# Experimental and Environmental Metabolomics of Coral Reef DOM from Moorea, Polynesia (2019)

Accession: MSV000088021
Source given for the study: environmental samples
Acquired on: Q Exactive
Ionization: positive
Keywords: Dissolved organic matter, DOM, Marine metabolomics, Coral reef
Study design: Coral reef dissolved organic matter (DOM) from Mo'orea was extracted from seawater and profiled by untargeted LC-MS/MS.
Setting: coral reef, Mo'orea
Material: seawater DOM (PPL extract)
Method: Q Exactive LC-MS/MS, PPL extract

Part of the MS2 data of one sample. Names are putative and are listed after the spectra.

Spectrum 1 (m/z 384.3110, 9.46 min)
strong (>30%): 81.0701 [C6H9+] 93.0699 [C7H9+] 95.0856 [C7H11+] 105.0700 [C8H9+] 107.0856 [C8H11+] 109.1014 [C8H13+] 119.0857 [C9H11+] 121.1014 [C9H13+] 131.0858 [C10H11+] 133.1011 [C10H13+] 145.1013 [C11H13+] 147.1170 [C11H15+] 159.0806 [C11H11O+] 331.1661 331.2631 [C22H35O2+ (loss of 2 H2O + NH3)] 349.2024
medium (5-30%): 91.0543 [C7H7+] 143.0856 [C11H11+] 155.0860 [C12H11+] 159.1169 [C12H15+] 171.0806 [C12H11O+] 289.1820 303.1974 307.2254 313.1577 313.2548 317.1761 335.1875
Spectrum 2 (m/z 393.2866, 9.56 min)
strong (>30%): 376.2600 [C21H34N3O3+ (loss of NH3)]
medium (5-30%): 81.0701 [C6H9+] 83.0493 [C5H7O+] 93.0700 [C7H9+] 95.0856 [C7H11+] 105.0701 [C8H9+] 107.0856 [C8H11+] 109.0648 [C7H9O+] 109.1013 [C8H13+] 111.0442 [C6H7O2+] 112.0474 115.0755 [C6H11O2+] 116.0788 119.0858 [C9H11+] 121.1012 [C9H13+] 133.1012 [C10H13+] 143.0703 [C7H11O3+] 147.1171 [C11H15+] 149.0966 [C10H13O+] 159.1171 [C12H15+] 161.0810 215.1268 216.1315 302.1866
weak (<5%): 95.0493 [C6H7O+] 97.0647 [C6H9O+] 129.0547 [C6H9O3+] 145.1012 [C11H13+]
Spectrum 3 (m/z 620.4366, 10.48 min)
strong (>30%): 89.0598 [C4H9O2+] 133.0860 [C6H13O3+] 233.1904 [C16H25O+] 277.2167 [C18H29O2+]
medium (5-30%): 87.0442 [C4H7O2+] 93.0700 [C7H9+] 119.0856 [C9H11+] 121.0648 [C8H9O+] 131.0707 [C6H11O3+] 147.0805 [C10H11O+] 149.0963 [C10H13O+] 165.0911 [C10H13O2+] 177.1125 [C8H17O4+] 191.1070 [C12H15O2+] 209.1172 [C12H17O3+] 321.2418 [C20H33O3+] 326.1822 [C13H28NO8+] 359.2136 386.2042 387.2093 419.2350 447.2274 451.2602 478.2525 479.2553 491.2863 [C24H43O10+] 571.2994 603.4107 [C32H59O10+ (loss of NH3)]
Spectrum 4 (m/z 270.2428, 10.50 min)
strong (>30%): 81.0701 [C6H9+] 83.0857 [C6H11+] 95.0856 [C7H11+] 97.1014 [C7H13+] 109.1012 [C8H13+] 121.1013 [C9H13+] 217.1954 [C16H25+ (loss of 2 H2O + NH3)]
medium (5-30%): 79.0544 [C6H7+] 85.1013 [C6H13+] 91.0541 [C7H7+] 93.0699 [C7H9+] 105.0697 [C8H9+] 107.0855 [C8H11+] 111.1169 [C8H15+] 119.0857 [C9H11+] 123.1169 [C9H15+] 133.1009 [C10H13+] 135.1171 [C10H15+] 137.1323 [C10H17+] 147.1169 [C11H15+] 149.1327 153.1279 [C10H17O+] 161.1324 210.1369 235.1695 235.2055 [C16H27O+ (loss of H2O + NH3)] 252.1455 270.2429 [C16H32NO2+ (precursor)]
Spectrum 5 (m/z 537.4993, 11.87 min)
strong (>30%): 133.1015 [C10H13+] 151.1120 [C10H15O+] 281.2952 [C18H37N2+] 282.2796 [C18H36NO+]
medium (5-30%): 93.0701 [C7H9+] 121.1011 [C9H13+] 133.0863 159.8063 168.1388 [C10H18NO+] 242.0173 299.0632 299.3058 [C18H39N2O+] 300.0627 365.2347 422.0389 518.2431
weak (<5%): 83.0854 [C6H11+]
Spectrum 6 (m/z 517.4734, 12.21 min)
strong (>30%): 201.1642 [C15H21+] 236.2012 [C15H26NO+] 253.2278 [C15H29N2O+] 517.4729 [C33H61N2O2+ (precursor)]
medium (5-30%): 81.0701 [C6H9+] 93.0699 [C7H9+] 95.0857 [C7H11+] 107.0858 [C8H11+] 109.1014 [C8H13+] 119.0858 [C9H11+] 121.1013 [C9H13+] 133.1014 [C10H13+] 135.1170 [C10H15+] 137.0962 [C9H13O+] 145.1014 [C11H13+] 219.1749 [C15H23O+] 500.4461 [C33H58NO2+ (loss of NH3)]
weak (<5%): 79.0546 [C6H7+] 83.0857 [C6H11+] 91.0546 [C7H7+] 97.1012 [C7H13+] 124.1119 [C8H14N+] 131.0858 [C10H11+] 149.1326 [C11H17+] 159.1172 [C12H15+] 173.1329 [C13H17+] 236.1772 282.2814

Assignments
1 (384.3110): Composition C22H42NO4+; not identified further.
2 (393.2866): Tentative composition C21H37N4O3+.
3 (620.4366): C32H62NO10+; most likely C32H58O10 as [M+NH4]+. No structure assigned.
Structure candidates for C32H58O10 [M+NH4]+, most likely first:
- Igepal CA, CC(C)(C)CC(C)(C)c1ccc(OCCOCCOCCOCCOCCOCCOCCOCCOCCO)cc1 (48%)
- CCCCCCCCc1ccc(OCCOCCOCCOCCOCCOCCOCCOCCOCCO)cc1 (10%)
- not listed (42%)
4 (270.2428): Composition C16H32NO2+; not identified further.
5 (537.4993): Tentative composition C33H65N2O3+.
6 (517.4734): Tentative composition C33H61N2O2+.
